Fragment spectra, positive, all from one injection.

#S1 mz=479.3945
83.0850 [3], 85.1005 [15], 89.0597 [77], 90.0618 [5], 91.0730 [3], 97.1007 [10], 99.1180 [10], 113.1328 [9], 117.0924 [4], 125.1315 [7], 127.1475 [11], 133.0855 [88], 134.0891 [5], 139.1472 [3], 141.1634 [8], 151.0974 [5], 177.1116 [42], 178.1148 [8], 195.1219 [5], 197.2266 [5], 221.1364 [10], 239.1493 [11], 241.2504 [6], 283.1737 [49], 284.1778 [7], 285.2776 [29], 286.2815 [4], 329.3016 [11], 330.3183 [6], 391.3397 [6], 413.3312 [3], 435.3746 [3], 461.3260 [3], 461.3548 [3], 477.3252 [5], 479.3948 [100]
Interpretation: C26H55O7+; most likely C26H54O7 as [M+H]+. No structure assigned. RT 7.1 min.
Peak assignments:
  m/z 85.1005 C6H13+
  m/z 97.1007 C7H13+
  m/z 113.1328 C8H17+
  m/z 125.1315 C9H17+
  m/z 127.1475 C9H19+
  m/z 141.1634 C10H21+
  m/z 195.1219 C8H19O5+
  m/z 197.2266 C14H29+
  m/z 239.1493 C10H23O6+
  m/z 283.1737 C12H27O7+
  m/z 285.2776 C18H37O2+
  m/z 391.3397 C22H47O5+
  m/z 479.3948 precursor
Ranked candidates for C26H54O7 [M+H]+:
  3,6,9,12,15,18-Hexaoxadotriacontan-1-ol, CCCCCCCCCCCCCCOCCOCCOCCOCCOCCOCCO, p=47%
  none of these, p=53%

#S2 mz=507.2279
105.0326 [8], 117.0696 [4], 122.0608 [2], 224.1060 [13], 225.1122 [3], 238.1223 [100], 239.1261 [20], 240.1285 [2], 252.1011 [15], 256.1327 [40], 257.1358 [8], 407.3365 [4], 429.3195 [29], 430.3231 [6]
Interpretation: Level 2: Asperphenamate | C32H30N2O4 | [M+H]+ | O=C(NC(COC(=O)C(Cc1ccccc1)NC(=O)c1ccccc1)Cc1ccccc1)c1ccccc1. Belongs to Organic acids and derivatives > Carboxylic acids and derivatives. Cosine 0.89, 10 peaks. RT 5.6 min.
Peak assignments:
  m/z 105.0326 C7H5O+ benzoyl
  m/z 117.0696 C9H9+
  m/z 122.0608 C7H8NO+ (piece *NC(=O)c1ccccc1)
  m/z 224.1060 C15H14NO+ (piece *C(Cc1ccccc1)NC(=O)c1ccccc1)
  m/z 238.1223 C16H16NO+ (piece *CC(Cc1ccccc1)NC(=O)c1ccccc1)
  m/z 252.1011 C16H14NO2+
  m/z 256.1327 C16H18NO2+

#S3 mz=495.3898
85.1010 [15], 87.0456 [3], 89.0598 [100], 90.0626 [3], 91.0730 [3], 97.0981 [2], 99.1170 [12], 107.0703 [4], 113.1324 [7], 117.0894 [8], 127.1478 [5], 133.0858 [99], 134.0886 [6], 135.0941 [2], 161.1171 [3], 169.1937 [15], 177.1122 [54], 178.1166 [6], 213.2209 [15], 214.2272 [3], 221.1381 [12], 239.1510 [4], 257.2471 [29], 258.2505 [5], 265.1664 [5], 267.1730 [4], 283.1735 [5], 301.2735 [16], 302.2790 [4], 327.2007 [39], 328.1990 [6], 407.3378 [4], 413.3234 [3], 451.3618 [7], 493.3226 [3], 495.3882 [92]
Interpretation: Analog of Laureth-5 (CCCCCCCCCCCCOCCOCCOCCOCCOCCO); mass difference +88.0524, +C4H8O2. Ion C26H55O8+, neutral C26H54O8. The scaffold is a hypothesis. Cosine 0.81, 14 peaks. RT 6.4 min.
Peak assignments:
  m/z 85.1010 C6H13+
  m/z 89.0598 C4H9O2+
  m/z 99.1170 C7H15+
  m/z 113.1324 C8H17+
  m/z 127.1478 C9H19+
  m/z 133.0858 C6H13O3+
  m/z 177.1122 C8H17O4+
  m/z 221.1381 C10H21O5+
  m/z 257.2471 C16H33O2+
  m/z 283.1735 C12H27O7+
  m/z 327.2007 C14H31O8+
  m/z 407.3378 C22H47O6+
  m/z 495.3882 precursor

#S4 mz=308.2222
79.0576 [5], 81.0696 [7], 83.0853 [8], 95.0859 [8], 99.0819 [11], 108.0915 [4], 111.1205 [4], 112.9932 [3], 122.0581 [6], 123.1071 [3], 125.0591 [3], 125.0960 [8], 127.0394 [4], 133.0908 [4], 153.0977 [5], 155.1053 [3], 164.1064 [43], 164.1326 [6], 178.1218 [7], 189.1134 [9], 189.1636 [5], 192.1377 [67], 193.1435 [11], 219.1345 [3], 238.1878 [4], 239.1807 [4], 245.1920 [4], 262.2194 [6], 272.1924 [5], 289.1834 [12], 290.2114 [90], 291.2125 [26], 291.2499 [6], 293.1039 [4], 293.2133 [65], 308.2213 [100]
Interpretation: The ion is C18H30NO3+. RT 5.5 min.
Peak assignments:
  m/z 81.0696 C6H9+
  m/z 83.0853 C6H11+
  m/z 95.0859 C7H11+
  m/z 125.0960 C8H13O+
  m/z 127.0394 C6H7O3+
  m/z 164.1064 C10H14NO+
  m/z 178.1218 C11H16NO+
  m/z 189.1636 C14H21+
  m/z 192.1377 C12H18NO+
  m/z 290.2114 C18H28NO2+
  m/z 308.2213 precursor

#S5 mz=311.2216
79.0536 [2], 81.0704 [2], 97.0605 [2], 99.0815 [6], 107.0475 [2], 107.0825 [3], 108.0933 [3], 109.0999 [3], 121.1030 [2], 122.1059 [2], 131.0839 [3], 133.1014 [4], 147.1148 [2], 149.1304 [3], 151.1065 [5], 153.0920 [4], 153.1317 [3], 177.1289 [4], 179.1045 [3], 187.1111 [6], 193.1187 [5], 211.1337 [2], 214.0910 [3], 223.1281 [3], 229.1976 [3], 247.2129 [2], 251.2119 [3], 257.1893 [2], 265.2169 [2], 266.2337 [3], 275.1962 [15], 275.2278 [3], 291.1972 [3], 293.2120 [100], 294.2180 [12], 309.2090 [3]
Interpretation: C18H31O4+; most likely C18H30O4 as [M+H]+. No structure assigned. RT 5.5 min.
Peak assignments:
  m/z 293.2120 C18H29O3+

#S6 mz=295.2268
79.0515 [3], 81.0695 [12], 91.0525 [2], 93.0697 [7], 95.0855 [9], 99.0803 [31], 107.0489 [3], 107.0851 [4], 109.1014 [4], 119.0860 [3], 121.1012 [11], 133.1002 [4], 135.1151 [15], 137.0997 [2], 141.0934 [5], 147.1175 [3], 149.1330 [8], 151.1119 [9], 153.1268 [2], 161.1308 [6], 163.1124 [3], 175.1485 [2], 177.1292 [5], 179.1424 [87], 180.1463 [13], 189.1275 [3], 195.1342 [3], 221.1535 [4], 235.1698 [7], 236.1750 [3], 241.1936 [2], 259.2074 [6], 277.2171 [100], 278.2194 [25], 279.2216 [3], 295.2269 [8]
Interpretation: FA 18:3;O, C18H30O3, [M+H]+ (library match). (fatty acid). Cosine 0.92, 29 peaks. RT 5.9 min.
Peak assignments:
  m/z 81.0695 C6H9+
  m/z 93.0697 C7H9+
  m/z 95.0855 C7H11+
  m/z 99.0803 C6H11O+
  m/z 107.0489 C7H7O+
  m/z 107.0851 C8H11+
  m/z 109.1014 C8H13+
  m/z 119.0860 C9H11+
  m/z 121.1012 C9H13+
  m/z 133.1002 C10H13+
  m/z 147.1175 C11H15+
  m/z 149.1330 C11H17+
  m/z 151.1119 C10H15O+
  m/z 153.1268 C10H17O+
  m/z 163.1124 C11H15O+
  m/z 179.1424 C12H19O+
  m/z 221.1535 C14H21O2+
  m/z 235.1698 C15H23O2+
  m/z 277.2171 C18H29O2+
  m/z 295.2269 precursor

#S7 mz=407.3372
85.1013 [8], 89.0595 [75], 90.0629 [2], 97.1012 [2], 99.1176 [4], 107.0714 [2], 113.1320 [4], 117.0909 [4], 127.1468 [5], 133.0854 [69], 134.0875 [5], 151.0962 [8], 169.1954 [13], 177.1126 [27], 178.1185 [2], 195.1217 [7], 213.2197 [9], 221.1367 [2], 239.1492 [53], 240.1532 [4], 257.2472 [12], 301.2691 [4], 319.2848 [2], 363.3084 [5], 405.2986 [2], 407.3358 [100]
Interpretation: Level 2: Laureth-5 | C22H46O6 | [M+H]+ | CCCCCCCCCCCCOCCOCCOCCOCCOCCO Chain, branch and double-bond positions are not determined. Belongs to Organic oxygen compounds / Organooxygen compounds. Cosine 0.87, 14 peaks. RT 6.5 min.
Peak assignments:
  m/z 85.1013 C6H13+
  m/z 97.1012 C7H13+
  m/z 99.1176 C7H15+
  m/z 113.1320 C8H17+
  m/z 117.0909 C6H13O2+
  m/z 151.0962 C6H15O4+
  m/z 169.1954 C12H25+
  m/z 195.1217 C8H19O5+
  m/z 239.1492 C10H23O6+
  m/z 407.3358 precursor

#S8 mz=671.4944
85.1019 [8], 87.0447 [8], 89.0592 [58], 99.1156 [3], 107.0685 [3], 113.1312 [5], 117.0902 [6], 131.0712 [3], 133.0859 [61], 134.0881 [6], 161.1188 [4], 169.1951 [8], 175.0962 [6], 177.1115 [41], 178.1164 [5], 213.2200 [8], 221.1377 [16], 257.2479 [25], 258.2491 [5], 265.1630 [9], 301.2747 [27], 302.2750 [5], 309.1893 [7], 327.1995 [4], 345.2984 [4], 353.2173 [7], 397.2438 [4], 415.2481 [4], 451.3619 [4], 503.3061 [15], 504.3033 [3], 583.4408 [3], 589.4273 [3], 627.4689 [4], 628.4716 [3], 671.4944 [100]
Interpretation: C34H71O12+; most likely C34H70O12 as [M+H]+. No structure assigned. Likely class: Organooxygen compounds. RT 6.4 min.
Peak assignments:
  m/z 85.1019 C6H13+
  m/z 87.0447 C4H7O2+
  m/z 89.0592 C4H9O2+
  m/z 117.0902 C6H13O2+
  m/z 133.0859 C6H13O3+
  m/z 169.1951 C12H25+
  m/z 175.0962 C8H15O4+
  m/z 177.1115 C8H17O4+
  m/z 213.2200 C14H29O+
  m/z 221.1377 C10H21O5+
  m/z 257.2479 C16H33O2+
  m/z 301.2747 C18H37O3+
  m/z 309.1893 C14H29O7+
  m/z 327.1995 C14H31O8+
  m/z 345.2984 C20H41O4+
  m/z 353.2173 C16H33O8+
  m/z 397.2438 C18H37O9+
  m/z 451.3619 C24H51O7+
  m/z 503.3061 C22H47O12+
  m/z 583.4408 C30H63O10+
  m/z 627.4689 C32H67O11+
  m/z 671.4944 precursor
Ranked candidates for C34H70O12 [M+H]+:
  CCCCCCCCCCCCOCCOCCOCCOCCOCCOCCOCCOCCOCCOCCOCCO, p=45%
  none of these, p=55%

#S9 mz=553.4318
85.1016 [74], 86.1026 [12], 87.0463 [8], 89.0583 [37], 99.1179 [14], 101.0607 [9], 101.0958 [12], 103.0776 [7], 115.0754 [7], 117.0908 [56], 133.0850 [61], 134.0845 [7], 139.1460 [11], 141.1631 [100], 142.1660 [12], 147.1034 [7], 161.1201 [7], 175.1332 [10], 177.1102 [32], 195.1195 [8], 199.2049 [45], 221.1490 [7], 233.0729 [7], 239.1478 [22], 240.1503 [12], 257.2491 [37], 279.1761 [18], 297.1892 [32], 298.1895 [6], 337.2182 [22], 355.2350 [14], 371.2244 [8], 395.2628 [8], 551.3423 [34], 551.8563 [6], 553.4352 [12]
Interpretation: C29H61O9+; most likely C29H60O9 as [M+H]+. No structure assigned. Likely class: Organooxygen compounds. RT 6.7 min.
Peak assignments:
  m/z 85.1016 C6H13+
  m/z 101.0958 C6H13O+
  m/z 115.0754 C6H11O2+
  m/z 117.0908 C6H13O2+
  m/z 133.0850 C6H13O3+
  m/z 141.1631 C10H21+
  m/z 175.1332 C9H19O3+
  m/z 199.2049 C13H27O+
  m/z 239.1478 C10H23O6+
  m/z 240.1503 C17H20O+•
  m/z 297.1892 C13H29O7+
  m/z 395.2628 C19H39O8+
  m/z 553.4352 precursor
Ranked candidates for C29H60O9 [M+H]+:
  CCCCCCCCCCOCC(C)OCC(C)OCC(C)OCCOCCOCCOCCOCCO (in silico), p=17%
  none of these, p=83%

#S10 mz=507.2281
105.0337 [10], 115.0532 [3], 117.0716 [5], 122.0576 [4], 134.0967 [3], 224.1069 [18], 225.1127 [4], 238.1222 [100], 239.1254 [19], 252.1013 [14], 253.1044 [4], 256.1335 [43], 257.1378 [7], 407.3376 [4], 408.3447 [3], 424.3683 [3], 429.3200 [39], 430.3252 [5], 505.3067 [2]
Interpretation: [M+H]+ of Asperphenamate (C32H30N2O4); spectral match. O=C(NC(COC(=O)C(Cc1ccccc1)NC(=O)c1ccccc1)Cc1ccccc1)c1ccccc1. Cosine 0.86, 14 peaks. RT 5.6 min.
Peak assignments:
  m/z 105.0337 C7H5O+ benzoyl
  m/z 115.0532 C9H7+
  m/z 134.0967 C9H12N+
  m/z 224.1069 C15H14NO+ (piece *C(Cc1ccccc1)NC(=O)c1ccccc1)
  m/z 238.1222 C16H16NO+ (piece *CC(Cc1ccccc1)NC(=O)c1ccccc1)
  m/z 252.1013 C16H14NO2+
  m/z 256.1335 C16H18NO2+

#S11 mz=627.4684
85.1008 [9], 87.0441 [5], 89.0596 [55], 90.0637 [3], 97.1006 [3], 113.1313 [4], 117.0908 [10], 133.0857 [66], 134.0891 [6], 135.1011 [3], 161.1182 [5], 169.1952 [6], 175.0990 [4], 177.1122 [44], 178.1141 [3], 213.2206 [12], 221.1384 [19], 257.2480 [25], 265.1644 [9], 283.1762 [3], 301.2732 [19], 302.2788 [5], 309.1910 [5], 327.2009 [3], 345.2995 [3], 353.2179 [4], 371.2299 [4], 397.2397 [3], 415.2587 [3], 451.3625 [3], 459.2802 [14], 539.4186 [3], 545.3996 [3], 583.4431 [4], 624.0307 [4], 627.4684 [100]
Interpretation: C32H67O11+; most likely C32H66O11 as [M+H]+. No structure assigned. Likely class: Organooxygen compounds. RT 6.4 min.
Peak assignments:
  m/z 85.1008 C6H13+
  m/z 87.0441 C4H7O2+
  m/z 89.0596 C4H9O2+
  m/z 97.1006 C7H13+
  m/z 117.0908 C6H13O2+
  m/z 133.0857 C6H13O3+
  m/z 135.1011 C6H15O3+
  m/z 169.1952 C12H25+
  m/z 177.1122 C8H17O4+
  m/z 213.2206 C14H29O+
  m/z 221.1384 C10H21O5+
  m/z 257.2480 C16H33O2+
  m/z 265.1644 C12H25O6+
  m/z 301.2732 C18H37O3+
  m/z 309.1910 C14H29O7+
  m/z 327.2009 C14H31O8+
  m/z 345.2995 C20H41O4+
  m/z 353.2179 C16H33O8+
  m/z 451.3625 C24H51O7+
  m/z 459.2802 C20H43O11+
  m/z 583.4431 C30H63O10+
  m/z 627.4684 precursor
Ranked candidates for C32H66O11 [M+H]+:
  CCCCCCCCCCCCOCCOCCOCCOCCOCCOCCOCCOCCOCCOCCO, p=46%
  none of these, p=54%

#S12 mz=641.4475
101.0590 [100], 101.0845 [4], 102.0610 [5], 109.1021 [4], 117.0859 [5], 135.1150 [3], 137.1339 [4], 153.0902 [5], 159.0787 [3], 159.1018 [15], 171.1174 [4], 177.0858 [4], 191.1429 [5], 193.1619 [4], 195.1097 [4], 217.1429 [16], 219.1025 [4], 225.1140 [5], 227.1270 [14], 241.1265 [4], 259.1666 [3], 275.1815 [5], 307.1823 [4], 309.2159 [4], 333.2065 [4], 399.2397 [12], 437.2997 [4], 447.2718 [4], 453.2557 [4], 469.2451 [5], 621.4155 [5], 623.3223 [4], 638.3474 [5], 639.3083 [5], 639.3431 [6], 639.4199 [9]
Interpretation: The ion is C32H65O12+. RT 5.6 min.
Peak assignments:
  m/z 101.0590 C5H9O2+
  m/z 153.0902 C9H13O2+
  m/z 159.1018 C8H15O3+
  m/z 191.1429 C13H19O+
  m/z 217.1429 C11H21O4+
  m/z 227.1270 C12H19O4+
  m/z 333.2065 C20H29O4+

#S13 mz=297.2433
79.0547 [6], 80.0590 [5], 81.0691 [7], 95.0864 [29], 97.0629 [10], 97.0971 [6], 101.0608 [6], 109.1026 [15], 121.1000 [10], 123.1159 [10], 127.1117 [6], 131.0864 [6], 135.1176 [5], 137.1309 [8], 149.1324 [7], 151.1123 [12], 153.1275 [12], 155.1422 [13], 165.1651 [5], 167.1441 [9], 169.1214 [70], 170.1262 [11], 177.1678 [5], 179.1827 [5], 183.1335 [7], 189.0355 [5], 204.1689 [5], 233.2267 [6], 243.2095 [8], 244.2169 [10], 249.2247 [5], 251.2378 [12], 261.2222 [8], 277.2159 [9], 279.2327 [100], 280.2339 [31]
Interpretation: The ion is C18H33O3+. RT 6.2 min.
Peak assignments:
  m/z 79.0547 C6H7+
  m/z 81.0691 C6H9+
  m/z 123.1159 C9H15+
  m/z 127.1117 C8H15O+
  m/z 131.0864 C10H11+
  m/z 135.1176 C10H15+
  m/z 149.1324 C11H17+
  m/z 151.1123 C10H15O+
  m/z 153.1275 C10H17O+
  m/z 155.1422 C10H19O+
  m/z 169.1214 C10H17O2+
  m/z 233.2267 C17H29+
  m/z 243.2095 C18H27+
  m/z 279.2327 C18H31O2+

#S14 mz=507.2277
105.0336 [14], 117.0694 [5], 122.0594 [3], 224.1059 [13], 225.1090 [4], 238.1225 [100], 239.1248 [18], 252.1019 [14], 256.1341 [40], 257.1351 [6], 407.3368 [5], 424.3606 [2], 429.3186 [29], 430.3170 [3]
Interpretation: Putatively Asperphenamate (C32H30N2O4, [M+H]+): c1(C(=O)NC(Cc2ccccc2)C(=O)OCC(Cc2ccccc2)NC(=O)c2ccccc2)ccccc1. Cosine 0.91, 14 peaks. RT 5.6 min.
Peak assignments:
  m/z 105.0336 C7H5O+ benzoyl
  m/z 117.0694 C9H9+
  m/z 122.0594 C7H8NO+ (piece *NC(=O)c1ccccc1)
  m/z 224.1059 C15H14NO+ (piece *C(Cc1ccccc1)NC(=O)c1ccccc1)
  m/z 238.1225 C16H16NO+ (piece *CC(Cc1ccccc1)NC(=O)c1ccccc1)
  m/z 252.1019 C16H14NO2+
  m/z 256.1341 C16H18NO2+

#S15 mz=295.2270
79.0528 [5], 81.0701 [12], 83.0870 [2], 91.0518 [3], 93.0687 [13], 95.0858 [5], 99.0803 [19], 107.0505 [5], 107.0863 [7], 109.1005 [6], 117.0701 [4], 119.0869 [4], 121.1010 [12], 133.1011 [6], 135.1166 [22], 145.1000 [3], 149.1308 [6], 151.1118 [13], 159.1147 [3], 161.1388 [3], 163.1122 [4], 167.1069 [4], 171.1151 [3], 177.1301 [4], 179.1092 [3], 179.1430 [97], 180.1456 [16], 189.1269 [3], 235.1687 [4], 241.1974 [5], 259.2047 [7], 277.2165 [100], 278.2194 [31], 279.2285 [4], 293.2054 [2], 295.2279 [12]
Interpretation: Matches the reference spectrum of FA 18:3;O: C18H30O3, ion [M+H]+. Compound class: fatty acid. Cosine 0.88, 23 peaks. RT 5.8 min.
Peak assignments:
  m/z 81.0701 C6H9+
  m/z 95.0858 C7H11+
  m/z 99.0803 C6H11O+
  m/z 107.0863 C8H11+
  m/z 109.1005 C8H13+
  m/z 117.0701 C9H9+
  m/z 121.1010 C9H13+
  m/z 133.1011 C10H13+
  m/z 135.1166 C10H15+
  m/z 145.1000 C11H13+
  m/z 151.1118 C10H15O+
  m/z 163.1122 C11H15O+
  m/z 167.1069 C10H15O2+
  m/z 179.1430 C12H19O+
  m/z 235.1687 C15H23O2+
  m/z 259.2047 C18H27O+
  m/z 277.2165 C18H29O2+
  m/z 295.2279 precursor

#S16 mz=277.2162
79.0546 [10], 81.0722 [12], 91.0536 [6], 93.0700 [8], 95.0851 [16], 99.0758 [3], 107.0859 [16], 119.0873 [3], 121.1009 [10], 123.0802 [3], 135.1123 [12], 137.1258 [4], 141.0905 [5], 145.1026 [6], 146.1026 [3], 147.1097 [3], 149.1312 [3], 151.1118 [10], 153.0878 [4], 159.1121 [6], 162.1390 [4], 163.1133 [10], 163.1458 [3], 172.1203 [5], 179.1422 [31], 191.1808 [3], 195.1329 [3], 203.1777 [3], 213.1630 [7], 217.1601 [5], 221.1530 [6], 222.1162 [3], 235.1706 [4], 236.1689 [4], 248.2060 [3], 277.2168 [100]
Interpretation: The ion is C18H29O2+. RT 5.9 min.
Peak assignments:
  m/z 79.0546 C6H7+
  m/z 91.0536 C7H7+
  m/z 93.0700 C7H9+
  m/z 95.0851 C7H11+
  m/z 107.0859 C8H11+
  m/z 121.1009 C9H13+
  m/z 123.0802 C8H11O+
  m/z 141.0905 C8H13O2+
  m/z 151.1118 C10H15O+
  m/z 179.1422 C12H19O+
  m/z 213.1630 C16H21+
  m/z 221.1530 C14H21O2+
  m/z 277.2168 precursor

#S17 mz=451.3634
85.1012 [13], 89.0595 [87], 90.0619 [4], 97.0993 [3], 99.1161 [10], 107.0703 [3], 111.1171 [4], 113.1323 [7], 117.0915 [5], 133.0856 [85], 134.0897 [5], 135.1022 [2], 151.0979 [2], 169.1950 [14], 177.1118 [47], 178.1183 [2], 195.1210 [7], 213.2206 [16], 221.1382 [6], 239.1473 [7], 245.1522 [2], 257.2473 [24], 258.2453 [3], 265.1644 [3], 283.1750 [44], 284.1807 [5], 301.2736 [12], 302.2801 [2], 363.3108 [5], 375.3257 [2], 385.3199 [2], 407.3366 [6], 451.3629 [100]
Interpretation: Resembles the [M+H]+ spectrum of Laureth-5 (CCCCCCCCCCCCOCCOCCOCCOCCOCCO, m/z 407.3367); the precursor differs by +C2H4O. Ion C24H51O7+, neutral C24H50O7. Treat the relationship as a lead only. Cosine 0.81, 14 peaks. RT 6.4 min.
Peak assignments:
  m/z 85.1012 C6H13+
  m/z 99.1161 C7H15+
  m/z 111.1171 C8H15+
  m/z 113.1323 C8H17+
  m/z 117.0915 C6H13O2+
  m/z 169.1950 C12H25+
  m/z 213.2206 C14H29O+
  m/z 283.1750 C12H27O7+
  m/z 407.3366 C22H47O6+
  m/z 451.3629 precursor

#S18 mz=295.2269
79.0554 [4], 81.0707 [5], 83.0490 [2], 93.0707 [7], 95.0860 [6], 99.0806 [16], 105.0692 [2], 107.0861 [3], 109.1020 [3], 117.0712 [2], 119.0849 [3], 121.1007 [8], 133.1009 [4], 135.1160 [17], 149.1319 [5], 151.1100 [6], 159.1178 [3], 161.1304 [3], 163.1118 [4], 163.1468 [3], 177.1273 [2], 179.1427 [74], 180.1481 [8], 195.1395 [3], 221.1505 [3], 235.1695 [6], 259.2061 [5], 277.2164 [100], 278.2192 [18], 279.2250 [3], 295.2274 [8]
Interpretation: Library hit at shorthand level: FA 18:3;O | C18H30O3 | [M+H]+. The places of the oxygens and of any double bond are not determined. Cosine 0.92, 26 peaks. RT 5.9 min.
Peak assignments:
  m/z 81.0707 C6H9+
  m/z 93.0707 C7H9+
  m/z 95.0860 C7H11+
  m/z 99.0806 C6H11O+
  m/z 105.0692 C8H9+
  m/z 107.0861 C8H11+
  m/z 109.1020 C8H13+
  m/z 119.0849 C9H11+
  m/z 121.1007 C9H13+
  m/z 133.1009 C10H13+
  m/z 135.1160 C10H15+
  m/z 149.1319 C11H17+
  m/z 163.1118 C11H15O+
  m/z 177.1273 C12H17O+
  m/z 179.1427 C12H19O+
  m/z 235.1695 C15H23O2+
  m/z 259.2061 C18H27O+
  m/z 277.2164 C18H29O2+
  m/z 295.2274 precursor
